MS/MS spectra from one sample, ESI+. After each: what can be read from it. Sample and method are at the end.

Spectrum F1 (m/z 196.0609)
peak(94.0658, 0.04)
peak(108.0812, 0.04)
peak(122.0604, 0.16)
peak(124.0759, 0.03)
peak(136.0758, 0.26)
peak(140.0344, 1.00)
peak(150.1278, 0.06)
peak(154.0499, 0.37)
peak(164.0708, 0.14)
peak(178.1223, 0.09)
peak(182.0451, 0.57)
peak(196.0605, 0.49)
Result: Likely formula C9H9NO4 ([M+H]+, ion C9H10NO4+). Likely class: Pyridines and derivatives. Retention 210 s.
Annotated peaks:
- 122.0604 = C7H8NO+ (C2H2O3 lost)
- 140.0344 = C6H6NO3+ (C3H4O lost)
- 154.0499 = C7H8NO3+ (C2H2O lost)
- 182.0451 = C8H8NO4+ (CH2 lost)
- 196.0605 = C9H10NO4+ (precursor)
Ranked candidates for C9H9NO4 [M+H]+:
- COC(=O)c1cccc(C(=O)OC)n1 (20%)
- something else (80%)

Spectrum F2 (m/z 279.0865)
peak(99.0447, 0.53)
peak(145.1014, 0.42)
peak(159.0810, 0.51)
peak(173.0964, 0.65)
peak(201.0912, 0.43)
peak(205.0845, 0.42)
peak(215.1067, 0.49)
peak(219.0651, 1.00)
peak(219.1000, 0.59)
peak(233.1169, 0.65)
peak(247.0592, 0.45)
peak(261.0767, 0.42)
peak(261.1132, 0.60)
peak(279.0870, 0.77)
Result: Composition C14H15O6+; not identified further. Retention 214 s.
Annotated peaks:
- 99.0447 = C5H7O2+ (C9H8O4 lost)
- 145.1014 = C11H13+ (C3H2O6 lost)
- 159.0810 = C11H11O+ (C3H4O5 lost)
- 173.0964 = C12H13O+ (C2H2O5 lost)
- 201.0912 = C13H13O2+ (CH2O4 lost)
- 219.0651 = C12H11O4+ (C2H4O2 lost)
- 261.0767 = C14H13O5+ (H2O lost)
- 279.0870 = C14H15O6+ (precursor)

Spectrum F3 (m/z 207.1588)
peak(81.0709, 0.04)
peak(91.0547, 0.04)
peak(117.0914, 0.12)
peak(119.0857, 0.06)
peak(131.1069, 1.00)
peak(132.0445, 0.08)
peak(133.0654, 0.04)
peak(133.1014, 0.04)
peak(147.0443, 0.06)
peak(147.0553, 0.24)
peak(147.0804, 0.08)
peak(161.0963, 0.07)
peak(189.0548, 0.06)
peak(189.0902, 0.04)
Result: Likely formula C10H22O4 ([M+H]+, ion C10H23O4+). Likely class: Organooxygen compounds. Retention 203 s.
Annotated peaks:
- 117.0914 = C6H13O2+ (C4H10O2 lost)
- 119.0857 = C9H11+ (CH12O4 lost)
- 131.1069 = C7H15O2+ (C3H8O2 lost)

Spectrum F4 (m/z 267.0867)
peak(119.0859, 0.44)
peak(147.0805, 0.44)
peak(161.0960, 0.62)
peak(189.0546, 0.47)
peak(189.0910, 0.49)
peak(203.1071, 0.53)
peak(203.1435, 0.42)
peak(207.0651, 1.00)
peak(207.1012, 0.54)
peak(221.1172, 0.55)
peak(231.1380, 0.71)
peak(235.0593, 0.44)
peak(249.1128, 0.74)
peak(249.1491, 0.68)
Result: Composition C13H15O6+; not identified further. Possibly formed in the source. Retention 208 s.
Annotated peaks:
- 119.0859 = C9H11+ (C4H4O6 lost)
- 147.0805 = C10H11O+ (C3H4O5 lost)
- 161.0960 = C11H13O+ (C2H2O5 lost)
- 189.0546 = C11H9O3+ (C2H6O3 lost)
- 189.0910 = C12H13O2+ (CH2O4 lost)
- 207.0651 = C11H11O4+ (C2H4O2 lost)

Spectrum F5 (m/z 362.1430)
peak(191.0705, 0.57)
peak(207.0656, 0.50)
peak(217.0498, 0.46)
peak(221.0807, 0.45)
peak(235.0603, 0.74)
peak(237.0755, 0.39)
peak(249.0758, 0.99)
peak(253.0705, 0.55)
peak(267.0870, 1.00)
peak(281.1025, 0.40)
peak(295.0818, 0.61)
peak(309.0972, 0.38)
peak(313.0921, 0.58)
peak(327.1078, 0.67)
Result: Likely formula C15H20O9 ([M+NH4]+, ion C15H24NO9+). Retention 207 s.
Annotated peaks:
- 191.0705 = C11H11O3+ (C4H13NO6 lost)
- 217.0498 = C12H9O4+ (C3H15NO5 lost)
- 221.0807 = C12H13O4+ (C3H11NO5 lost)
- 235.0603 = C12H11O5+ (C3H13NO4 lost)
- 237.0755 = C12H13O5+ (C3H11NO4 lost)
- 249.0758 = C13H13O5+ (C2H11NO4 lost)
- 253.0705 = C12H13O6+ (C3H11NO3 lost)
- 267.0870 = C13H15O6+ (C2H9NO3 lost)
- 281.1025 = C14H17O6+ (CH7NO3 lost)
- 295.0818 = C14H15O7+ (CH9NO2 lost)
- 309.0972 = C15H17O7+ (2 H2O + NH3 lost)
- 313.0921 = C14H17O8+ (CH7NO lost)
- 327.1078 = C15H19O8+ (H2O + NH3 lost)

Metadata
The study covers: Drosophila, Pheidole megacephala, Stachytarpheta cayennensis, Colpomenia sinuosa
Acquired on: Q Exactive
Extract: methanol (100%)
Method: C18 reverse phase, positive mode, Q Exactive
Latitude and longitude as deposited: 21.64 N, 158.06 W
Material: seawater dissolved organic matter
Study: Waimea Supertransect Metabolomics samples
